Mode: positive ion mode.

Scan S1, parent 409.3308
+++ (above 30% of base peak): 409.333 [precursor]
++ (5-30%): 71.088 151.076 [C9H11O2+] 163.076 [C10H11O2+] 165.091 [C10H13O2+] 177.091 [C11H13O2+] 179.107 [C11H15O2+] 191.107 [C12H15O2+] 279.196 [C17H27O3+] 391.322 [C25H43O3+ loss of H2O]
What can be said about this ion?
Precursor ion composition C25H45O4+; no structure assigned. RT 2.0 min.

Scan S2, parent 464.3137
+++ (above 30% of base peak): 464.313 [precursor]
++ (5-30%): 292.301 [C20H38N+] 310.311 [C20H40NO+] 446.303 [C23H45NO5P+ loss of H2O]
+ (below 5%): 171.137 [C10H19O2+] 173.021 195.035 338.281 [C17H41NO3P+] 390.276 [C20H41NO4P+ loss of C3H6O2] 446.389
What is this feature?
[M+H]+ of LPE O-18:2, C23H46NO6P. RT 2.2 min.

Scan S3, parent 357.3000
+++ (above 30% of base peak): 247.242 [C18H31+] 265.253 [C18H33O+ loss of C3H8O3] 339.291 [C21H39O3+ loss of H2O] 357.301 [precursor]
++ (5-30%): 95.086 [C7H11+] 109.103 121.102 [C9H13+] 135.117 [C10H15+] 149.134 [C11H17+] 283.265 [C18H35O2+ loss of C3H6O2]
Which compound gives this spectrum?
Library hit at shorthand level: MG 18:1 | C21H40O4 | [M+H]+. Belongs to monoacylglycerol. RT 2.7 min.

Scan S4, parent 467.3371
+++ (above 30% of base peak): 389.304 [C25H41O3+ loss of C2H6O3] 467.336 [precursor]
++ (5-30%): 319.225 343.305 351.213 361.313 [C24H41O2+] 371.293 [C25H39O2+ loss of C2H8O4] 379.247 [C22H35O5+ loss of C5H12O] 407.316 [C25H43O4+ loss of C2H4O2] 449.326 [C27H45O5+ loss of H2O]
Identity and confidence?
The ion is C27H47O6+. RT 1.8 min.

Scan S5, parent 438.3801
+++ (above 30% of base peak): 421.354 [C23H49O6+ loss of NH3] 438.377 [precursor]
++ (5-30%): 89.060 133.086 239.149 [C10H23O6+]
+ (below 5%): 151.099 177.111 377.326 389.270 403.248
Which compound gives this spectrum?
Likely formula C23H48O6 ([M+NH4]+, ion C23H52NO6+). Class: Organooxygen compounds. RT 1.7 min.
Ranked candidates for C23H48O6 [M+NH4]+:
  2-[2-[2-[2-(2-tridecoxyethoxy)ethoxy]ethoxy]ethoxy]ethanol, CCCCCCCCCCCCCOCCOCCOCCOCCOCCO 13%
  CC(C)CCCCCCCCCCOCCOCCOCCOCCOCCO 9%
  CCCCCCCCCCC(C)COCCOCCOCCOCCOCCO (in silico) 3%
  something else 75%

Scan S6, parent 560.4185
+++ (above 30% of base peak): 543.392 [C30H55O8+ loss of NH3] 560.416 [precursor]
++ (5-30%): 305.248 [C20H33O2+] 403.232 [C20H35O8+]
+ (below 5%): 89.062 133.088 165.091 [C10H13O2+] 261.222 [C18H29O+] 349.274 504.305
Best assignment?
Likely formula C30H54O8 ([M+NH4]+, ion C30H58NO8+). RT 1.6 min.
Ranked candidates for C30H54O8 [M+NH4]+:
  CCCCCCCCCCc1ccc(OCCOCCOCCOCCOCCOCCOCCO)cc1 (in silico) 11%
  CCCCCCCC(C)(C)c1ccc(OCCOCCOCCOCCOCCOCCOCCO)cc1 (in silico) 4%
  something else 85%

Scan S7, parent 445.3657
+++ (above 30% of base peak): 165.091 [C10H13O2+] 427.358 [C29H47O2+ loss of H2O] 445.370 [precursor]
++ (5-30%): 191.107 [C12H15O2+] 205.122 [C13H17O2+] 345.280 [C23H37O2+] 409.345 [C29H45O+ loss of 2 H2O] 428.365 [C29H48O2+•]
+ (below 5%): 163.112 [C11H15O+] 325.212
Identity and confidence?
The ion is C29H49O3+. Class: Prenol lipids. RT 2.5 min.
Ranked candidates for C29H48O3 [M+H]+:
  Cc1c(C)c2c(c(C)c1O)CCC(C)(CCCC(C)CCCC(C)CCCC(C)C=O)O2 (in silico) 9%
  CC(C)=CCCC(C)CCCC(C)CCCC(C)(O)CCC1=C(C)C(=O)C(C)=C(C)C1=O 3%
  something else 88%

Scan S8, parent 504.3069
+++ (above 30% of base peak): 363.290 [C23H39O3+] 504.311 [precursor]
++ (5-30%): 184.073 [C5H15NO4P+] 195.122 361.216 [C18H34O5P+] 461.251 486.292 487.354
+ (below 5%): 121.103 210.120
Identity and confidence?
The ion is C25H47NO7P+. Class: Glycerophospholipids. RT 1.6 min.

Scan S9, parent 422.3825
+++ (above 30% of base peak): 319.283 [C18H39O4+]
++ (5-30%): 89.062 133.086 151.096 [C6H15O4+] 405.358 [C23H49O5+ loss of NH3] 422.383 [precursor]
+ (below 5%): 57.073 71.086 85.101 321.208
What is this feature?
Likely formula C23H48O5 ([M+NH4]+, ion C23H52NO5+). Class: Organooxygen compounds. RT 2.7 min.

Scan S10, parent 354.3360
+++ (above 30% of base peak): 337.309 [C22H41O2+ loss of NH3] 354.338 [precursor]
++ (5-30%): 294.007 294.208 319.297 336.328 [C22H42NO+ loss of H2O] 337.216
+ (below 5%): 83.086 [C6H11+] 109.101 [C8H13+] 195.037
Identity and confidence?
The ion is C22H44NO2+. RT 2.4 min.

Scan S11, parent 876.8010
+++ (above 30% of base peak): 577.519 [C37H69O4+] 876.804 [precursor]
++ (5-30%): 603.535 [C39H71O4+]
+ (below 5%): 575.502 [C37H67O4+] 576.506 578.518 [C36H68NO4+] 579.526 602.525 859.777 [C55H103O6+ loss of NH3] 868.644
Best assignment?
[M+NH4]+ of TG 52:2, C55H102O6 (rule-based lipid annotation). RT 2.8 min.

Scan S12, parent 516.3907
+++ (above 30% of base peak): 499.361 [C28H51O7+ loss of NH3] 516.389 [precursor]
++ (5-30%): 133.087 165.092 [C10H13O2+] 305.247 359.207 [C18H31O7+]
+ (below 5%): 121.065 [C8H9O+] 209.118 [C12H17O3+] 457.276 475.194
Which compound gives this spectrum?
Likely formula C28H50O7 ([M+NH4]+, ion C28H54NO7+). Class: Benzene and substituted derivatives. RT 1.7 min.
Ranked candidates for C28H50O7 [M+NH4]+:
  CCCCCCCCCCc1ccc(OCCOCCOCCOCCOCCOCCO)cc1 8%
  CCCCCCCC(C)(C)c1ccc(OCCOCCOCCOCCOCCOCCO)cc1 (in silico) 3%
  something else 89%

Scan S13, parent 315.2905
+++ (above 30% of base peak): 247.245 265.253 [C18H33O+ loss of CH6O2] 283.262 [C18H35O2+ loss of CH4O]
++ (5-30%): 135.117 [C10H15+] 139.112 [C9H15O+] 149.132 [C11H17+] 153.127 [C10H17O+] 172.097 177.163 232.984
What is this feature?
The ion is C19H39O3+. RT 1.8 min.
Ranked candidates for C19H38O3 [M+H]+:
  Methyl 12-hydroxyoctadecanoate, CCCCCCC(O)CCCCCCCCCCC(=O)OC 5%
  methyl 10-hydroxyoctadecanoate, CCCCCCCCC(O)CCCCCCCCC(=O)OC 4%
  methyl 13-hydroxyoctadecanoate, CCCCCC(O)CCCCCCCCCCCC(=O)OC 4%
  something else 87%

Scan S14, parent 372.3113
+++ (above 30% of base peak): 245.226 [C18H29+] 263.237 [C18H31O+] 337.274 [C21H37O3+ loss of H2O + NH3] 355.285
++ (5-30%): 67.057 81.071 95.087 109.102 [C8H13+] 161.132 [C12H17+] 372.311 [precursor]
What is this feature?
Tentative: MG 18:2 (C21H38O4, [M+NH4]+). Belongs to monoacylglycerol. RT 2.2 min.

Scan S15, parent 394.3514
+++ (above 30% of base peak): 377.327 [C21H45O5+ loss of NH3]
++ (5-30%): 133.087 195.123 [C8H19O5+] 394.354 [precursor]
+ (below 5%): 57.073 71.089 89.062 177.112 293.007 293.179
What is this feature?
Likely formula C21H44O5 ([M+NH4]+, ion C21H48NO5+). Class: Organooxygen compounds. RT 1.7 min.
Ranked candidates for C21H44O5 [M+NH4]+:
  2-[2-[2-(2-tridecoxyethoxy)ethoxy]ethoxy]ethanol, CCCCCCCCCCCCCOCCOCCOCCOCCO 26%
  2-[2-[2-[2-(11-methyldodecoxy)ethoxy]ethoxy]ethoxy]ethanol, CC(C)CCCCCCCCCCOCCOCCOCCOCCO 3%
  something else 71%

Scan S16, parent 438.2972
+++ (above 30% of base peak): 266.284 [C18H36N+] 438.299 [precursor]
++ (5-30%): 284.295 [C18H38NO+] 420.288 [C21H43NO5P+ loss of H2O] 421.353
+ (below 5%): 133.086 155.011 [C3H8O5P+] 239.149 364.261 [C18H39NO4P+ loss of C3H6O2] 395.257
What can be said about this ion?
Lipid LPE O-16:1 (C21H44NO6P, [M+H]+), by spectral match. Belongs to ether lysophosphatidylethanolamine. RT 1.9 min.

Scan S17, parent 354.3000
+++ (above 30% of base peak): 354.301 [precursor]
++ (5-30%): 90.056 [C3H8NO2+] 294.278 [C19H36NO+ loss of C2H4O2] 312.191 322.277 [C20H36NO2+ loss of CH4O] 336.325 337.224
+ (below 5%): 59.063 135.116 [C10H15+] 337.190
What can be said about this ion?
The ion is C21H40NO3+. Class: Carboxylic acids and derivatives. RT 2.8 min.

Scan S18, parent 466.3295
+++ (above 30% of base peak): 294.316 [C20H40N+] 466.330 [precursor]
++ (5-30%): 312.327 [C20H42NO+] 448.320 [C23H47NO5P+ loss of H2O]
+ (below 5%): 155.010 392.294 [C20H43NO4P+ loss of C3H6O2] 423.289
Best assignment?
Likely formula C23H48NO6P ([M+H]+, ion C23H49NO6P+). Class: Glycerophospholipids. RT 2.8 min.

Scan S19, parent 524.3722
+++ (above 30% of base peak): 184.073 [C5H15NO4P+] 524.372 [precursor]
++ (5-30%): 104.108 [C5H14NO+] 506.360 [C26H53NO6P+ loss of H2O]
+ (below 5%): 86.098 125.000 [C2H6O4P+] 166.064 258.111 341.304 [C21H41O3+] 522.724
What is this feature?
[M+H]+ of LPC 18:0, C26H54NO7P (rule-based lipid annotation). The spectrum gives chain length, not branching or attachment site. RT 2.3 min.

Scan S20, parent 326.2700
+++ (above 30% of base peak): 308.258 [C19H34NO2+ loss of H2O] 326.267 [precursor]
++ (5-30%): 81.071 132.113 211.203 264.271 [C18H34N+ loss of CH2O3] 282.275 285.238 291.194 309.227
Identity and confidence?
The ion is C19H36NO3+. RT 2.2 min.

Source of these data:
Organism or sample type: Homo sapiens
This injection: material: white subcutaneous adipose tissue; method: QTOF positive mode
Project: Metabolomics Workbench ST000662 - GNPS - Lipidomics of hormone-sensitive lipase variants
Keywords: Metabolomics Workbench, ST000662, MS analysis
